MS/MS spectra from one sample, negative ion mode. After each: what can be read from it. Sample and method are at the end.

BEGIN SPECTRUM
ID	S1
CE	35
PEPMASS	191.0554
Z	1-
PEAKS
191.055 / 30 "precursor", 147.066 / 2, 145.050 / 7 "C6H9O4- (loss of CH2O2)"
130.059 / 3, 129.055 / 37 "C6H9O3- (loss of CH2O3)", 116.043 / 2
115.040 / 38 "C5H7O3- (loss of C2H4O3)", 111.045 / 6 "C6H7O2- (loss of CH4O4)", 111.008 / 4 "C5H3O3- (loss of C2H8O3)"
102.064 / 4, 101.060 / 100 "C5H9O2- (loss of C2H2O4)", 85.066 / 7 "C5H9O-"
80.965 / 2, 72.993 / 11 "C2HO3-"
END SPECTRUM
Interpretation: The ion is C7H11O6-. tR 141 s.

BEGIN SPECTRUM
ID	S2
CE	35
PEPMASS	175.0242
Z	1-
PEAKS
146.961 / 2, 116.043 / 4, 115.040 / 100
113.061 / 11, 113.024 / 2, 99.008 / 2
97.029 / 3, 95.013 / 3, 87.009 / 3
85.029 / 9 "C4H5O2- (loss of C2H2O4)", 75.008 / 2, 71.050 / 7
71.014 / 4, 59.014 / 29 "C2H3O2-", 57.035 / 3
48.975 / 4, 44.998 / 3
END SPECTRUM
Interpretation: The ion is C6H7O6-. tR 147 s.

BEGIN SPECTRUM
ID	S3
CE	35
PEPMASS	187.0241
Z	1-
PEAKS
143.035 / 12 "C6H7O4- (loss of CO2)", 142.087 / 4, 125.097 / 2
125.060 / 2, 125.024 / 12 "C6H5O3- (loss of CH2O3)", 115.040 / 4
107.025 / 3, 100.048 / 5, 99.045 / 100 "C5H7O2- (loss of C2O4)"
86.024 / 2, 83.050 / 4, 59.014 / 3
END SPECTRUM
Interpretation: C7H7O6-; most likely C7H8O6 as [M-H]-. No structure assigned. tR 153 s.
Ranked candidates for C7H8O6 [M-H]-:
0.35 Homoaconitic acid, O=C(O)C=C(CCC(=O)O)C(=O)O
0.13 but-2-ene-1,2,3-tricarboxylic acid, CC(C(=O)O)=C(CC(=O)O)C(=O)O
0.04 2-methylprop-1-ene-1,1,3-tricarboxylic acid, CC(CC(=O)O)=C(C(=O)O)C(=O)O
0.48 other

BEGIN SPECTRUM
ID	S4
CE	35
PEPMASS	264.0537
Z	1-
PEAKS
264.054 / 89 "precursor", 246.043 / 5 "C9H12NO5S- (loss of H2O)", 220.064 / 6 "C8H14NO4S- (loss of CO2)"
135.012 / 7 "C4H7O3S-", 124.007 / 100 "C2H6NO3S-"
END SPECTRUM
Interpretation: C9H14NO6S-; most likely C9H15NO6S as [M-H]-. No structure assigned. Class: Fatty Acyls. tR 154 s.

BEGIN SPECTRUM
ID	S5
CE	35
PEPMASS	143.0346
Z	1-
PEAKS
143.035 / 10 "precursor", 126.056 / 4, 102.056 / 19
100.076 / 17, 100.048 / 5, 99.045 / 100 "C5H7O2- (loss of CO2)"
74.024 / 9, 59.014 / 3, 58.030 / 7
END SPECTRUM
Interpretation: C6H7O4-; most likely C6H8O4 as [M-H]-. No structure assigned. tR 155 s.
Ranked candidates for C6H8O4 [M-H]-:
0.04 2-hexenedioic acid, O=C(O)C=CCCC(=O)O
0.04 dimethylmaleic acid, CC(C(=O)O)=C(C)C(=O)O
0.04 2-methylideneglutaric acid, C=C(CCC(=O)O)C(=O)O
0.88 other

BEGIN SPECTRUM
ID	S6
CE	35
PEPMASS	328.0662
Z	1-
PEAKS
242.048 / 2, 175.024 / 3, 153.038 / 7
152.035 / 100 "C7H6NO3-", 129.019 / 4 "C5H5O4-", 117.019 / 6 "C4H5O4-"
115.051 / 9, 115.003 / 3, 113.024 / 39 "C5H5O3-"
109.049 / 2, 108.045 / 36 "C6H6NO-", 103.003 / 4 "C3H3O4-"
99.009 / 10 "C4H3O3-", 95.014 / 10 "C5H3O2-", 89.024 / 5 "C3H5O3-"
87.009 / 4 "C3H3O3-", 85.029 / 32 "C4H5O2-", 75.009 / 4 "C2H3O3-"
71.014 / 7 "C3H3O2-", 59.014 / 18 "C2H3O2-", 57.034 / 4
END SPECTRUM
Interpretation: C13H14NO9-; most likely C13H15NO9 as [M-H]-. No structure assigned. tR 162 s.

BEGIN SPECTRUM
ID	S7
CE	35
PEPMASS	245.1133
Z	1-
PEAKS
209.092 / 3, 183.113 / 3, 166.050 / 100 "C8H8NO3- (loss of C2H9NO2)"
128.035 / 21 "C5H6NO3-", 116.071 / 15 "C5H10NO2-"
END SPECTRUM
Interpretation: C10H17N2O5-; most likely C10H18N2O5 as [M-H]-. No structure assigned. tR 163 s.
Ranked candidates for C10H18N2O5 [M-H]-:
0.24 gamma-glutamylvaline, CC(C)C(NC(=O)CCC(N)C(=O)O)C(=O)O
0.05 H-glu-val-oh, CC(C)C(NC(=O)C(N)CCC(=O)O)C(=O)O
0.71 other

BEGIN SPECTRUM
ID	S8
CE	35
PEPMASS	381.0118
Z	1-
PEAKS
302.059 / 3, 301.055 / 25 "C12H13O9- (loss of SO3)", 254.981 / 2
205.984 / 6, 204.980 / 100 "C6H5O6S-", 175.024 / 8 "C6H7O6-"
125.024 / 30 "C6H5O3-", 123.008 / 4, 113.024 / 13 "C5H5O3-"
96.960 / 3, 85.029 / 2
END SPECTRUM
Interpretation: C12H13O12S-; most likely C12H14O12S as [M-H]-. No structure assigned. tR 166 s.

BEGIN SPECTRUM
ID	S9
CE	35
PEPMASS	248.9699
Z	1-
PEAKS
248.970 / 5 "precursor", 170.017 / 7, 169.014 / 100 "C7H5O5- (loss of SO3)"
167.054 / 7, 125.024 / 7 "C6H5O3-", 96.960 / 3
END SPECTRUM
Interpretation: C7H5O8S-; most likely C7H6O8S as [M-H]-. No structure assigned. Class: Organic sulfuric acids and derivatives. tR 170 s.
Ranked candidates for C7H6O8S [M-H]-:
0.10 3,5-dihydroxy-4-(sulfooxy)benzoic acid, O=C(O)c1cc(O)c(OS(=O)(=O)O)c(O)c1
0.05 Gallic acid 3-sulfate, O=C(O)c1cc(O)c(O)c(OS(=O)(=O)O)c1
0.85 other

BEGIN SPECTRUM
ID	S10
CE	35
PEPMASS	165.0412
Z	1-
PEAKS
165.041 / 100 "precursor", 126.030 / 1 "C4H4N3O2- (loss of C2HN)", 124.040 / 2
108.020 / 13 "C4H2N3O- (loss of C2H3NO)", 107.854 / 1, 98.092 / 1
61.948 / 1, 59.014 / 1 "C2H3O2-"
END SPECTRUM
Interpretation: The ion is C6H5N4O2-. tR 171 s.

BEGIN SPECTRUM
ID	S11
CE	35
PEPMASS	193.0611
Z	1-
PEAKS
193.061 / 20 "precursor", 150.075 / 6, 149.072 / 72 "C8H9N2O- (loss of CO2)"
93.054 / 5, 92.050 / 100 "C6H6N-"
END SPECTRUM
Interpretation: C9H9N2O3-; most likely C9H10N2O3 as [M-H]-. No structure assigned. tR 178 s.
Ranked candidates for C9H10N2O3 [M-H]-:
0.30 4-Aminohippuric acid, Nc1ccc(C(=O)NCC(=O)O)cc1
0.70 other

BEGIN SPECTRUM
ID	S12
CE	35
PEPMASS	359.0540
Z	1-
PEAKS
359.054 / 32 "precursor", 342.028 / 15 "C13H12NO8S- (loss of NH3)", 280.101 / 6
279.098 / 42 "C13H15N2O5- (loss of SO3)", 261.087 / 3, 235.108 / 6 "C12H15N2O3-"
230.996 / 5 "C8H7O6S-", 218.082 / 3, 212.985 / 5 "C8H5O5S-"
146.065 / 5, 145.061 / 100 "C5H9N2O3-", 133.029 / 4 "C8H5O2-"
128.035 / 5 "C5H6NO3-", 127.051 / 3, 96.960 / 2
80.965 / 2
END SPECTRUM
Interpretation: C13H15N2O8S-; most likely C13H16N2O8S as [M-H]-. No structure assigned. Class: Carboxylic acids and derivatives. tR 178 s.
Ranked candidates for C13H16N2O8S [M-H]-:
0.16 NC(=O)CCC(NC(=O)Cc1ccc(OS(=O)(=O)O)cc1)C(=O)O (in silico)
0.04 NC(=O)CCC(NC(=O)Cc1cccc(OS(=O)(=O)O)c1)C(=O)O (in silico)
0.80 other

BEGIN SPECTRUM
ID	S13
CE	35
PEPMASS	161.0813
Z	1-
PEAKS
161.081 / 10 "precursor", 101.024 / 2, 99.045 / 2
75.009 / 2, 71.050 / 13 "C4H7O- (loss of C3H6O3)", 59.014 / 100 "C2H3O2-"
END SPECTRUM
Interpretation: C7H13O4-; most likely C7H14O4 as [M-H]-. No structure assigned. tR 180 s.
Ranked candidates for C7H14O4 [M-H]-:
0.48 3,5-dihydroxy-3-methylhexanoic acid, CC(O)CC(C)(O)CC(=O)O
0.06 3,5-dihydroxy-4-methylhexanoic acid, CC(O)C(C)C(O)CC(=O)O
0.03 3,6-dihydroxyheptanoic acid, CC(O)CCC(O)CC(=O)O (in silico)
0.43 other

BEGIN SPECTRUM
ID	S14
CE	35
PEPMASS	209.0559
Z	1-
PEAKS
209.056 / 15 "precursor", 191.045 / 2, 166.070 / 2
165.066 / 25 "C8H9N2O2- (loss of CO2)", 138.056 / 9 "C7H8NO2- (loss of C2HNO2)", 123.056 / 8 "C6H7N2O- (loss of C3H2O3)"
109.048 / 6, 108.045 / 100 "C6H6NO-"
END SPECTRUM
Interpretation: C9H9N2O4-; most likely C9H10N2O4 as [M-H]-. No structure assigned. tR 182 s.

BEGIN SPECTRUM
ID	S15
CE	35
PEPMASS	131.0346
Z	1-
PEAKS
131.035 / 45 "precursor", 113.024 / 8 "C5H5O3- (loss of H2O)", 88.048 / 5
87.045 / 100 "C4H7O2- (loss of CO2)"
END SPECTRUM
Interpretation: C5H7O4-; most likely C5H8O4 as [M-H]-. No structure assigned. Class: Fatty Acyls. tR 183 s.
Ranked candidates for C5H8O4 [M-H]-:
0.33 Methylsuccinic acid, CC(CC(=O)O)C(=O)O
0.16 Glutaric acid, O=C(O)CCCC(=O)O
0.51 other

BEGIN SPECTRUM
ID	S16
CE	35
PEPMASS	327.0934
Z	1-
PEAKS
150.050 / 5, 149.046 / 100 "C6H5N4O-"
END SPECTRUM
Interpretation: The ion is C12H15N4O7-. tR 188 s.

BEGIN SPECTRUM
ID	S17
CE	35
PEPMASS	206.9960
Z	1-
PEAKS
206.996 / 100 "precursor", 179.001 / 13 "C5H7O5S- (loss of CO)", 128.043 / 4
127.040 / 68 "C6H7O3- (loss of SO3)", 125.024 / 9 "C6H5O3- (loss of H2O3S)", 99.045 / 5 "C5H7O2-"
96.960 / 2, 87.045 / 5 "C4H7O2-", 80.965 / 64 "HO3S-"
79.957 / 96, 71.050 / 35 "C4H7O-"
END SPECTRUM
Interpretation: C6H7O6S-; most likely C6H8O6S as [M-H]-. No structure assigned. tR 190 s.
Ranked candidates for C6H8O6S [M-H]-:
0.34 furaneol sulfate, CC1=C(OS(=O)(=O)O)C(=O)C(C)O1
0.05 4.5-Dimethyl-3-hydroxy-2,5-dihydrofuran-2-one sulfate, CC1=C(OS(=O)(=O)O)C(=O)OC1C
0.61 other

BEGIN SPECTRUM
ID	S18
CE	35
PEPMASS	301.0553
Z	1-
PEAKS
175.025 / 4 "C6H7O6-", 129.019 / 10 "C5H5O4-", 126.028 / 6
125.024 / 100 "C6H5O3-", 118.022 / 2, 117.019 / 17 "C4H5O4-"
115.003 / 7 "C4H3O4-", 114.028 / 3, 113.024 / 79 "C5H5O3-"
103.003 / 8 "C3H3O4-", 99.008 / 30 "C4H3O3-", 97.029 / 11 "C5H5O2-"
95.013 / 18 "C5H3O2-", 89.024 / 16 "C3H5O3-", 87.008 / 14 "C3H3O3-"
86.033 / 4, 85.029 / 67 "C4H5O2-", 75.009 / 21 "C2H3O3-"
73.029 / 5 "C3H5O2-", 71.014 / 26 "C3H3O2-", 68.998 / 2
67.019 / 2, 59.014 / 58 "C2H3O2-", 57.034 / 6 "C3H5O-"
END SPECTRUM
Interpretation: C12H13O9-; most likely C12H14O9 as [M-H]-. No structure assigned. tR 194 s.
Ranked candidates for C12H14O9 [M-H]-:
0.11 O=C(O)C1OC(Oc2ccc(O)cc2O)C(O)C(O)C1O
0.08 O=C(O)C1OC(Oc2cc(O)cc(O)c2)C(O)C(O)C1O
0.03 Cc1occc(=O)c1OC1OC(C(=O)O)C(O)C(O)C1O (in silico)
0.78 other

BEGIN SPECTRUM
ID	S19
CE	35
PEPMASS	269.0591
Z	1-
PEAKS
183.031 / 7, 182.027 / 100 "C8H8NO2S- (loss of C3H5NO2)"
END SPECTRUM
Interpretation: C11H13N2O4S-; most likely C11H14N2O4S as [M-H]-. No structure assigned. tR 195 s.
Ranked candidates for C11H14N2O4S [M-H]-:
0.46 3-(Cystein-S-yl)paracetamol, CC(=O)Nc1ccc(O)c(SCC(N)C(=O)O)c1
0.03 CC(=O)Nc1ccc(O)cc1SCC(N)C(=O)O
0.51 other

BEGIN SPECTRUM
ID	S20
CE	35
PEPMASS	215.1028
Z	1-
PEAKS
215.103 / 17 "precursor", 174.096 / 2, 173.093 / 22 "C7H13N2O3- (loss of C2H2O)"
145.061 / 4, 103.051 / 2, 87.064 / 4
86.061 / 100 "C4H8NO-", 84.045 / 29 "C4H6NO-", 58.030 / 2
END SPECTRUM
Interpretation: C9H15N2O4-; most likely C9H16N2O4 as [M-H]-. No structure assigned. tR 195 s.

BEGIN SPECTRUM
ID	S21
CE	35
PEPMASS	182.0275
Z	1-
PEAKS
182.027 / 100 "precursor", 178.781 / 1, 170.061 / 1
159.187 / 1, 158.188 / 1, 140.017 / 7 "C6H6NOS- (loss of C2H2O)"
139.009 / 3 "C6H5NOS-•", 58.030 / 2 "C2H4NO-", 46.943 / 1
END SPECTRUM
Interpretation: C8H8NO2S-; most likely C8H9NO2S as [M-H]-. No structure assigned. tR 197 s.
Ranked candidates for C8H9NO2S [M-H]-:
0.16 N-(4-hydroxy-3-sulfanylphenyl)acetamide, CC(=O)Nc1ccc(O)c(S)c1
0.03 N-(3-hydroxy-4-sulfanylphenyl)acetamide, CC(=O)Nc1ccc(S)c(O)c1 (in silico)
0.81 other

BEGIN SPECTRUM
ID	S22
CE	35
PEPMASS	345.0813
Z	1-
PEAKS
279.901 / 2, 175.024 / 5 "C6H7O6-", 170.053 / 3
169.050 / 66 "C8H9O4-", 169.014 / 6 "C7H5O5-", 157.014 / 3
155.030 / 4, 154.027 / 74 "C7H6O4-•", 139.004 / 6
129.019 / 13 "C5H5O4-", 117.019 / 30 "C4H5O4-", 115.003 / 11 "C4H3O4-"
114.028 / 4, 113.024 / 99 "C5H5O3-", 111.008 / 3
103.004 / 11 "C3H3O4-", 99.008 / 42 "C4H3O3-", 95.013 / 31 "C5H3O2-"
89.024 / 20 "C3H5O3-", 87.008 / 29 "C3H3O3-", 86.033 / 3
85.029 / 100 "C4H5O2-", 75.009 / 27 "C2H3O3-", 73.029 / 9 "C3H5O2-"
72.993 / 6 "C2HO3-", 71.014 / 42 "C3H3O2-", 59.014 / 83 "C2H3O2-"
57.034 / 9 "C3H5O-"
END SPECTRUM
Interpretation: C14H17O10-; most likely C14H18O10 as [M-H]-. No structure assigned. Class: Organooxygen compounds. tR 198 s.

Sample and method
Instrument: Thermo Orbitrap Exploris 480
This injection: run type: pooled QC; chromatography: Reversed phase; ACQUITY UPLC HSS C18 (100 x 2.1mm,1.8um); material: Urine; sample source: Solvent Mixture
Dataset: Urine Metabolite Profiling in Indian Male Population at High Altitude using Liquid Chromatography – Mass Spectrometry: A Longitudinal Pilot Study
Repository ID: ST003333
